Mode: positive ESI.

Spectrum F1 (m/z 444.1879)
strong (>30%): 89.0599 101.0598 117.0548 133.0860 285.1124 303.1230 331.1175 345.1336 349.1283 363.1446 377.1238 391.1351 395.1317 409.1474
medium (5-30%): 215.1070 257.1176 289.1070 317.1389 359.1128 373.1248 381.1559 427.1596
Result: Likely formula C20H26O10 ([M+NH4]+, ion C20H30NO10+). (p = 0.98). Eluted at 309 s.
Fragment ions: 427.1596 = C20H27O10+ loss of NH3; 381.1559 = C19H25O8+ loss of CH5NO2; 377.1238 = C19H21O8+ loss of CH9NO2; 363.1446 = C19H23O7+ loss of CH7NO3; 359.1128 = C19H19O7+ loss of CH11NO3; 349.1283 = C18H21O7+ loss of C2H9NO3; 345.1336 = C19H21O6+ loss of CH9NO4; 331.1175 = C18H19O6+ loss of C2H11NO4; 317.1389 = C18H21O5+ loss of C2H9NO5; 303.1230 = C17H19O5+ loss of C3H11NO5; 285.1124 = C17H17O4+ loss of C3H13NO6; 215.1070 = C14H15O2+; 133.0860 = C6H13O3+; 117.0548 = C5H9O3+; 101.0598 = C5H9O2+; 89.0599 = C4H9O2+

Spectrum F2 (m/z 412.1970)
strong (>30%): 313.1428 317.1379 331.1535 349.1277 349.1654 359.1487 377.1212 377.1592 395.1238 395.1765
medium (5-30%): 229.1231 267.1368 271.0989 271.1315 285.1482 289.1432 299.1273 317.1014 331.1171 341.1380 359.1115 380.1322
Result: Likely formula C20H26O8 ([M+NH4]+, ion C20H30NO8+). (p = 0.96). Eluted at 308 s.
Fragment ions: 377.1592 = C20H25O7+ loss of H2O + NH3; 359.1487 = C20H23O6+ loss of 2 H2O + NH3; 349.1654 = C19H25O6+ loss of CH5NO2; 349.1277 = C18H21O7+ loss of C2H9NO; 341.1380 = C20H21O5+ loss of H9NO3; 331.1535 = C19H23O5+ loss of CH7NO3; 331.1171 = C18H19O6+ loss of C2H11NO2; 317.1379 = C18H21O5+ loss of C2H9NO3; 317.1014 = C17H17O6+ loss of C3H13NO2; 313.1428 = C19H21O4+ loss of CH9NO4; 299.1273 = C18H19O4+ loss of C2H11NO4; 289.1432 = C17H21O4+ loss of C3H9NO4; 285.1482 = C18H21O3+ loss of C2H9NO5; 229.1231 = C15H17O2+ loss of C5H13NO6

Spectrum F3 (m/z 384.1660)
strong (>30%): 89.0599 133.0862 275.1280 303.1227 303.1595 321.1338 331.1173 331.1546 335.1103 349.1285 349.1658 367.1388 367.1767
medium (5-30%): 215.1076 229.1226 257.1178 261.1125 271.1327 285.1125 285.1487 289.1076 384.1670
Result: Composition C18H26NO8+; not identified further. (p = 1.00). Eluted at 305 s.
Fragment ions: 384.1670 = C18H26NO8+ precursor; 367.1388 = C18H23O8+ loss of NH3; 349.1285 = C18H21O7+ loss of H2O + NH3; 331.1173 = C18H19O6+ loss of 2 H2O + NH3; 321.1338 = C17H21O6+ loss of CH5NO2; 303.1227 = C17H19O5+ loss of CH7NO3; 289.1076 = C16H17O5+ loss of C2H9NO3; 285.1125 = C17H17O4+ loss of CH9NO4; 275.1280 = C16H19O4+ loss of C2H7NO4; 271.1327 = C17H19O3+ loss of CH7NO5; 261.1125 = C15H17O4+ loss of C3H9NO4; 257.1178 = C16H17O3+ loss of C2H9NO5; 229.1226 = C15H17O2+ loss of C3H9NO6; 215.1076 = C14H15O2+ loss of C4H11NO6; 133.0862 = C6H13O3+; 89.0599 = C4H9O2+

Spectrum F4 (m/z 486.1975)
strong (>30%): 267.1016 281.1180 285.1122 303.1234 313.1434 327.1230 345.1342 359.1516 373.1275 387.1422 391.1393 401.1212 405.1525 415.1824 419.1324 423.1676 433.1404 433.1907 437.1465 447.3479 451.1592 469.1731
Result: Likely formula C22H28O11 ([M+NH4]+, ion C22H32NO11+). (p = 0.94). Eluted at 304 s.
Fragment ions: 451.1592 = C22H27O10+ loss of H2O + NH3; 391.1393 = C20H23O8+ loss of C2H9NO3; 373.1275 = C20H21O7+ loss of C2H11NO4; 345.1342 = C19H21O6+ loss of C3H11NO5; 327.1230 = C19H19O5+ loss of C3H13NO6; 313.1434 = C19H21O4+ loss of C3H11NO7; 303.1234 = C17H19O5+ loss of C5H13NO6; 267.1016 = C17H15O3+

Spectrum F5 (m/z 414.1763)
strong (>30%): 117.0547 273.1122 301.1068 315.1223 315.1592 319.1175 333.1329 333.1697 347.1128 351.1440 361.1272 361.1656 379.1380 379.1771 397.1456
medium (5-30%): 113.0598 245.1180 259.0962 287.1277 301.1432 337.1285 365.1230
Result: Likely formula C19H24O9 ([M+NH4]+, ion C19H28NO9+). (p = 0.97). Eluted at 308 s.
Fragment ions: 379.1380 = C19H23O8+ loss of H2O + NH3; 365.1230 = C18H21O8+ loss of CH7NO; 351.1440 = C18H23O7+ loss of CH5NO2; 347.1128 = C18H19O7+ loss of CH9NO2; 337.1285 = C17H21O7+ loss of C2H7NO2; 333.1329 = C18H21O6+ loss of CH7NO3; 319.1175 = C17H19O6+ loss of C2H9NO3; 315.1223 = C18H19O5+ loss of CH9NO4; 301.1432 = C18H21O4+ loss of CH7NO5; 301.1068 = C17H17O5+ loss of C2H11NO4; 287.1277 = C17H19O4+ loss of C2H9NO5; 273.1122 = C16H17O4+ loss of C3H11NO5; 245.1180 = C15H17O3+ loss of C4H11NO6; 117.0547 = C5H9O3+; 113.0598 = C6H9O2+

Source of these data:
Source given for the study: Coral reef
Setting: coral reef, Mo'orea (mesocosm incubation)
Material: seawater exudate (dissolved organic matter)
Dataset: IIN - Coral Reef Metabolites Moorea
MassIVE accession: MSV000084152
